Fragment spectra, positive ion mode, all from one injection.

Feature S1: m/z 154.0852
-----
90.947:28,
92.049:19,
95.050:72 <C6H7O+ (loss of C2H5NO)>,
96.043:159 <C5H6NO+ (loss of C3H6O)>,
97.066:23,
107.034:78,
108.043:36,
120.008:19,
122.060:60 <C7H8NO+ (loss of CH4O)>,
124.038:1000 <C6H6NO2+ (loss of C2H6)>,
125.042:81,
138.019:35,
139.061:384,
140.065:20
-----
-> C8H12NO2+; most likely C8H11NO2 as [M+H]+. No structure assigned. Likely class: Benzene and substituted derivatives. It comes off at 35 s.
Structure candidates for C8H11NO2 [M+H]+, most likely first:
  2,5-dimethoxyaniline, COc1ccc(OC)c(N)c1 (37%)
  2,4-dimethoxyaniline, COc1ccc(N)c(OC)c1 (19%)
  something else (44%)

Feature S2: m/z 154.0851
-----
79.019:67,
80.017:36,
95.049:70 <C6H7O+ (loss of C2H5NO)>,
96.044:116 <C5H6NO+ (loss of C3H6O)>,
115.006:37,
122.059:107 <C7H8NO+ (loss of CH4O)>,
123.065:82,
124.038:1000 <C6H6NO2+ (loss of C2H6)>,
125.041:137,
139.061:265
-----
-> C8H12NO2+; most likely C8H11NO2 as [M+H]+. No structure assigned. Likely class: Benzene and substituted derivatives. It comes off at 38 s.
Structure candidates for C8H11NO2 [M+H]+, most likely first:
  2,5-dimethoxyaniline, COc1ccc(OC)c(N)c1 (37%)
  2,4-dimethoxyaniline, COc1ccc(N)c(OC)c1 (19%)
  something else (44%)

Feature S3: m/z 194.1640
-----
98.082:52,
102.947:49,
108.080:116 <C7H10N+ (loss of C4H10N2)>,
111.090:662 <C6H11N2+ (loss of C5H9N)>,
112.093:50,
125.106:764 <C7H13N2+ (loss of C4H7N)>,
126.114:1000,
127.117:52,
194.163:216 <precursor>
-----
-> Composition C11H20N3+; not identified further. It comes off at 81 s.

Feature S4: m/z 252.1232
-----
91.057:14,
103.054:51 <C8H7+ (loss of C5H11NO4)>,
105.068:56,
117.059:34,
118.066:72 <C8H8N+ (loss of C5H10O4)>,
119.071:125 <C5H11O3+ (loss of C8H7NO)>,
120.081:61 <C8H10N+ (loss of C5H8O4)>,
121.065:134 <C8H9O+ (loss of C5H9NO3)>,
129.068:115,
130.066:45 <C9H8N+ (loss of C4H10O4)>,
131.074:39,
133.101:25,
135.116:13,
144.080:45 <C10H10N+ (loss of C3H8O4)>,
146.096:1000 <C10H12N+ (loss of C3H6O4)>,
147.099:105,
155.058:15,
158.899:23,
163.079:15,
175.115:14,
192.100:203,
193.106:13,
195.102:13,
205.926:13,
206.116:71 <C12H16NO2+ (loss of CH2O2)>,
207.119:13,
233.081:19,
252.124:15 <precursor>
-----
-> C13H18NO4+; most likely C13H17NO4 as [M+H]+. No structure assigned. Likely class: Carboxylic acids and derivatives. It comes off at 146 s.
Structure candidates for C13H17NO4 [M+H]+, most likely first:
  1-methyl hydrogen 3-phenyl-2(s),2'(s)-iminodipropionate, COC(=O)C(Cc1ccccc1)NC(C)C(=O)O (24%)
  something else (76%)

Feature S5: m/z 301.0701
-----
91.050:12,
97.064:15,
109.066:18,
123.076:26,
137.025:10,
139.074:15,
151.033:19,
161.059:19,
189.053:1000 <C11H9O3+ (loss of C5H4O3)>,
189.124:10,
190.057:124,
191.065:19,
214.059:15,
215.068:25,
217.048:729 <C12H9O4+ (loss of C4H4O2)>,
218.050:52,
227.069:11,
241.047:27,
243.028:43 <C13H7O5+ (loss of C3H6O)>,
283.058:30,
301.068:11 <precursor>
-----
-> Composition C16H13O6+; not identified further. It comes off at 174 s.

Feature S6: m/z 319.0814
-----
68.998:21 <C3HO2+>,
111.006:81 <C5H3O3+ (piece *c1cc(=O)cc(O)o1)>,
125.059:27 <C7H9O2+ (loss of C9H6O5)>,
127.037:105,
135.077:20,
145.063:11,
151.038:707 <C8H7O3+ (loss of C8H8O4)>,
152.041:52,
153.016:62,
161.057:15,
163.073:28,
190.061:52,
191.070:567 <C11H11O3+ (loss of C5H4O4)>,
192.074:53,
193.048:62 <C10H9O4+ (piece *C1(O)CC(=O)c2c(C)cc(O)cc2O1)>,
213.054:12 <C13H9O3+ (loss of C3H6O4)>,
217.049:42 <C12H9O4+ (loss of C4H6O3)>,
241.052:14,
255.065:19,
259.060:1000 <C14H11O5+ (loss of C2H4O2)>,
260.064:122,
261.065:31,
301.072:51 <C16H13O6+ (loss of H2O)>
-----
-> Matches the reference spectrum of Octoketide 4b. Formula C16H14O7, ion [M+H]+, structure Cc1cc(O)cc2c1C(=O)CC(O)(Cc1cc(=O)cc(O)o1)O2. Compound class: Organoheterocyclic compounds / Benzopyrans. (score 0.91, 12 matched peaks). It comes off at 176 s.

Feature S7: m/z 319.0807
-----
68.997:37 <C3HO2+>,
109.033:14,
109.063:17,
111.007:111 <C5H3O3+ (piece *c1cc(=O)cc(O)o1)>,
113.060:15,
123.080:29,
125.060:34 <C7H9O2+ (loss of C9H6O5)>,
127.038:80 <C6H7O3+ (piece *Cc1cc(=O)cc(O)o1)>,
135.079:10,
145.063:13,
149.060:20,
151.037:713 <C8H7O3+ (loss of C8H8O4)>,
152.043:56,
153.018:71 <C7H5O4+ (loss of C9H10O3)>,
163.074:14,
189.049:11,
190.062:52,
191.070:614 <C11H11O3+ (loss of C5H4O4)>,
192.073:83,
193.049:82 <C10H9O4+ (piece *C1(O)CC(=O)c2c(C)cc(O)cc2O1)>,
194.064:12,
203.108:19,
213.054:24 <C13H9O3+ (loss of C3H6O4)>,
214.058:10,
215.066:12,
217.048:64 <C12H9O4+ (loss of C4H6O3)>,
218.052:14,
221.117:11,
227.074:10,
228.074:11,
259.059:1000 <C14H11O5+ (loss of C2H4O2)>,
260.063:146,
261.067:21,
272.061:11,
301.072:33 <C16H13O6+ (loss of H2O)>
-----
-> Octoketide 4b, C16H14O7, [M+H]+, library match (level 2). SMILES C1(=O)CC(O)(Cc2cc(=O)cc(O)o2)Oc2cc(O)cc(C)c21. Compound class: Benzopyrans. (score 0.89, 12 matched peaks). It comes off at 178 s.

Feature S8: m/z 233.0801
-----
105.044:11,
107.049:12,
135.079:11,
151.038:151 <C8H7O3+ (loss of C5H6O)>,
163.074:18,
176.045:33,
189.054:13,
190.062:128,
191.069:1000 <C11H11O3+ (loss of C2H2O)>,
192.073:68,
217.084:15,
233.082:88 <precursor>
-----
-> C13H13O4+; most likely C13H12O4 as [M+H]+. No structure assigned. Likely class: Benzopyrans. It comes off at 185 s.
Structure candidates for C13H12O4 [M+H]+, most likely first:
  Aloesone, CC(=O)Cc1cc(=O)c2c(C)cc(O)cc2o1 (22%)
  2-acetonyl-5-hydroxy-7-methyl chromone, CC(=O)Cc1cc(=O)c2c(O)cc(C)cc2o1 (6%)
  something else (72%)

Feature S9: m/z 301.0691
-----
93.069:81,
111.007:69 <C5H3O3+ (loss of C9H11NaO3)>,
115.075:58 <C6H11O2+ (loss of C8H3NaO4)>,
123.080:143 <C8H11O+ (loss of C6H3NaO5)>,
138.053:100,
149.067:81,
151.038:63 <C8H7O3+ (loss of C6H7NaO3)>,
152.070:102,
155.068:58,
190.060:137,
191.070:1000 <C11H11O3+ (loss of C3H3NaO3)>,
192.074:102,
217.048:133,
259.059:975 <C14H11O5+ (loss of H3NaO)>,
260.061:159,
301.072:55
-----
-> Composition C14H14NaO6+; not identified further. Another ion of the same compound would help confirm this. It comes off at 187 s.

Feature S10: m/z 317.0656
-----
121.028:16,
135.007:23,
145.063:15,
151.037:25,
160.051:18,
161.058:26,
163.002:17,
173.060:18,
175.074:43,
185.057:14,
187.038:70 <C11H7O3+ (loss of C5H6O4)>,
188.044:25,
189.053:38,
193.049:39,
195.028:312 <C9H7O5+ (loss of C7H6O2)>,
196.030:17,
201.054:244 <C12H9O3+ (loss of C4H4O4)>,
202.058:47,
203.033:38,
203.069:90 <C12H11O3+ (loss of C4H2O4)>,
204.075:15,
205.014:16,
213.055:26,
219.064:66 <C12H11O4+ (loss of C4H2O3)>,
229.049:95 <C13H9O4+ (loss of C3H4O3)>,
230.056:58,
231.059:13,
241.049:28,
247.058:16,
257.044:87 <C14H9O5+ (loss of C2H4O2)>,
258.052:1000,
259.055:153,
260.058:19,
273.076:85 <C15H13O5+ (loss of CO2)>,
285.039:334 <C15H9O6+ (loss of CH4O)>,
286.043:59
-----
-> Composition C16H13O7+; not identified further. It comes off at 202 s.

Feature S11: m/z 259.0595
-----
105.069:14,
115.053:26,
129.069:14,
133.064:13,
143.048:40 <C10H7O+ (loss of C4H4O4)>,
145.063:23,
160.051:21,
161.059:247 <C10H9O2+ (loss of C4H2O3)>,
162.062:20,
171.043:55 <C11H7O2+ (loss of C3H4O3)>,
173.059:12,
175.075:79 <C11H11O2+ (loss of C3O3)>,
176.045:19,
185.059:53 <C12H9O2+ (loss of C2H2O3)>,
189.053:42 <C11H9O3+ (loss of C3H2O2)>,
191.069:36,
203.070:57 <C12H11O3+ (loss of C2O2)>,
213.055:15,
217.049:1000 <C12H9O4+ (loss of C2H2O)>,
218.053:106,
219.054:12,
231.065:18,
259.060:216 <precursor>
-----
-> C14H11O5+; most likely C14H10O5 as [M+H]+. No structure assigned. It comes off at 208 s.
Structure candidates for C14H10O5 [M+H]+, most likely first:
  8,10-dihydroxy-5-methylbenzo[h]chromene-2,4-dione, Cc1cc2cc(O)cc(O)c2c2c1C(=O)CC(=O)O2 (30%)
  something else (70%)

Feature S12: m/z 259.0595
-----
105.068:11,
115.054:19,
133.064:16,
143.048:39,
145.065:20,
157.062:16,
160.051:18,
161.058:229 <C10H9O2+ (loss of C4H2O3)>,
162.062:26,
171.043:62 <C11H7O2+ (loss of C3H4O3)>,
175.074:84 <C11H11O2+ (loss of C3O3)>,
176.047:17,
185.059:48 <C12H9O2+ (loss of C2H2O3)>,
189.053:45 <C11H9O3+ (loss of C3H2O2)>,
190.060:10,
191.069:29,
203.069:52 <C12H11O3+ (loss of C2O2)>,
213.054:18,
214.062:12,
217.049:1000 <C12H9O4+ (loss of C2H2O)>,
218.052:116,
219.054:12,
231.064:19,
259.060:225 <precursor>
-----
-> C14H11O5+; most likely C14H10O5 as [M+H]+. No structure assigned. It comes off at 210 s.
Structure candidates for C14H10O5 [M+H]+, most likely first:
  8,10-dihydroxy-5-methylbenzo[h]chromene-2,4-dione, Cc1cc2cc(O)cc(O)c2c2c1C(=O)CC(=O)O2 (30%)
  something else (70%)

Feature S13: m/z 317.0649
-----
97.063:39,
101.058:36,
105.034:29,
113.056:22,
121.063:20,
123.078:31,
131.047:27,
149.060:56 <C9H9O2+ (loss of C7H4O5)>,
171.045:28,
176.046:21,
184.050:52,
185.054:34,
187.037:24,
188.040:24,
201.051:50,
202.061:57,
212.046:32,
213.054:190 <C13H9O3+ (loss of C3H4O4)>,
214.055:33,
227.036:34,
227.068:31,
229.051:52,
230.056:390,
231.059:42,
241.046:36,
242.056:105,
243.062:75,
258.052:1000,
259.057:136,
269.043:77 <C15H9O5+ (loss of CH4O2)>,
273.076:512 <C15H13O5+ (loss of CO2)>,
274.077:77,
275.082:19,
297.039:906,
298.041:145,
299.048:29
-----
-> Composition C16H13O7+; not identified further. It comes off at 217 s.

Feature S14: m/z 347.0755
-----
99.043:22,
123.082:38,
185.056:29,
200.044:42,
201.052:28,
202.058:21,
213.053:32,
214.063:48,
215.069:30,
227.080:20,
228.039:102,
229.045:33,
230.056:233,
231.062:23,
242.057:94,
243.064:73 <C14H11O4+ (loss of C3H4O4)>,
245.043:91 <C13H9O5+ (loss of C4H6O3)>,
246.044:25,
255.069:62,
256.035:28,
258.052:865,
259.057:165,
260.062:22,
269.039:24,
271.059:70 <C15H11O5+ (loss of C2H4O3)>,
272.067:65,
272.998:25,
273.038:831 <C14H9O6+ (loss of C3H6O2)>,
273.075:1000 <C15H13O5+ (loss of C2H2O3)>,
274.041:134,
274.074:123,
286.049:20,
287.058:70,
288.061:116,
299.053:28,
303.087:53 <C16H15O6+ (loss of CO2)>
-----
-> C17H15O8+; most likely C17H14O8 as [M+H]+. No structure assigned. It comes off at 217 s.

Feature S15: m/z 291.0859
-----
101.022:12,
121.064:10,
145.063:19,
161.058:79 <C10H9O2+ (loss of C5H6O4)>,
163.074:21,
171.042:16,
173.059:20,
176.045:46,
189.053:26,
191.070:299 <C11H11O3+ (loss of C4H4O3)>,
192.073:31,
213.055:11,
216.041:57,
217.049:1000 <C12H9O4+ (loss of C3H6O2)>,
218.052:127,
219.053:16,
231.065:120 <C13H11O4+ (loss of C2H4O2)>,
232.068:19,
273.075:14
-----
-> C15H15O6+; most likely C15H14O6 as [M+H]+. No structure assigned. It comes off at 221 s.
Structure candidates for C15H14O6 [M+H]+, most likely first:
  COC(=O)CC(=O)c1c(C)cc2cc(O)cc(O)c2c1O (12%)
  something else (88%)

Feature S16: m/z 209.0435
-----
85.063:18,
92.024:22,
93.031:35,
95.011:60 <C5H3O2+ (loss of C5H6O3)>,
95.047:36,
107.049:21,
107.085:17,
108.020:238,
109.026:21,
109.062:21,
110.035:25,
121.028:95 <C7H5O2+ (loss of C3H4O3)>,
122.033:25,
123.007:215,
125.018:18,
125.058:45,
126.029:33,
135.006:202,
135.041:23,
136.014:757,
137.019:87,
138.029:690,
139.036:54,
139.110:16,
141.015:23,
149.022:185 <C8H5O3+ (loss of C2H4O2)>,
150.029:101,
151.037:149,
152.006:16,
152.041:21,
154.024:21,
165.016:42,
166.025:602,
179.032:330 <C9H7O4+ (loss of CH2O)>,
181.048:315 <C9H9O4+ (loss of CO)>,
209.043:1000 <precursor>
-----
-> Composition C10H9O5+; not identified further. It comes off at 228 s.
Structure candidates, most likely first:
  5,6-dimethoxy-1-benzofuran-4,7-dione, COC1=C(OC)C(=O)c2occc2C1=O as [M+H]+ (10%)
  COC(=O)c1cc(O)cc(OC)c1C(=O)O as [M+H-H2O]+ (in silico) (9%)
  4,6-dimethoxy-1-benzofuran-2,3-dione, COc1cc(OC)c2c(c1)OC(=O)C2=O as [M+H]+ (6%)
  something else (75%)

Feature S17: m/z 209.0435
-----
81.031:58,
95.010:99,
95.050:49,
96.017:49,
105.069:51,
108.020:112,
109.021:47,
120.020:71,
121.025:171,
123.006:259,
125.058:44,
126.029:47,
133.101:45,
135.007:208,
136.015:723,
137.021:78,
138.030:690,
139.036:129,
149.025:219,
150.028:97,
151.037:178,
152.010:46,
154.028:46,
166.026:560,
179.034:208 <C9H7O4+ (loss of CH2O)>,
180.039:45,
181.048:323 <C9H9O4+ (loss of CO)>,
184.040:48,
209.044:1000 <precursor>
-----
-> Composition C10H9O5+; not identified further. It comes off at 230 s.
Structure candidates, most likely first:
  5,6-dimethoxy-1-benzofuran-4,7-dione, COC1=C(OC)C(=O)c2occc2C1=O as [M+H]+ (10%)
  COC(=O)c1cc(O)cc(OC)c1C(=O)O as [M+H-H2O]+ (in silico) (9%)
  4,6-dimethoxy-1-benzofuran-2,3-dione, COc1cc(OC)c2c(c1)OC(=O)C2=O as [M+H]+ (6%)
  something else (75%)

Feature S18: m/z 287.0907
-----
201.052:31,
202.055:11,
203.067:10,
215.068:13,
216.077:10,
217.048:30,
227.072:39,
228.072:15,
229.050:91 <C13H9O4+ (loss of C3H6O)>,
230.051:30,
243.065:19,
244.072:91,
245.075:13,
246.054:12,
255.064:25,
256.073:89,
257.043:279 <C14H9O5+ (loss of C2H6)>,
258.048:38,
259.096:13,
271.057:12,
272.068:1000,
273.069:163,
274.048:55,
287.092:415 <precursor>
-----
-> Composition C16H15O5+; not identified further. It comes off at 240 s.

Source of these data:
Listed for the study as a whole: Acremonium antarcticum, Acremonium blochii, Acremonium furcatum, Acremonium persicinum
Acquired on: impact HD
Preparation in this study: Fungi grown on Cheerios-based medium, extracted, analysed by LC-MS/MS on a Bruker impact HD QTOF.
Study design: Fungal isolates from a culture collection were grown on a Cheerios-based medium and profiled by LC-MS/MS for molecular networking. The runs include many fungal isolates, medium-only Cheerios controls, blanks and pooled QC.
This injection: method: LC-MS/MS, Bruker impact HD; medium: Cheerios-based medium
Study: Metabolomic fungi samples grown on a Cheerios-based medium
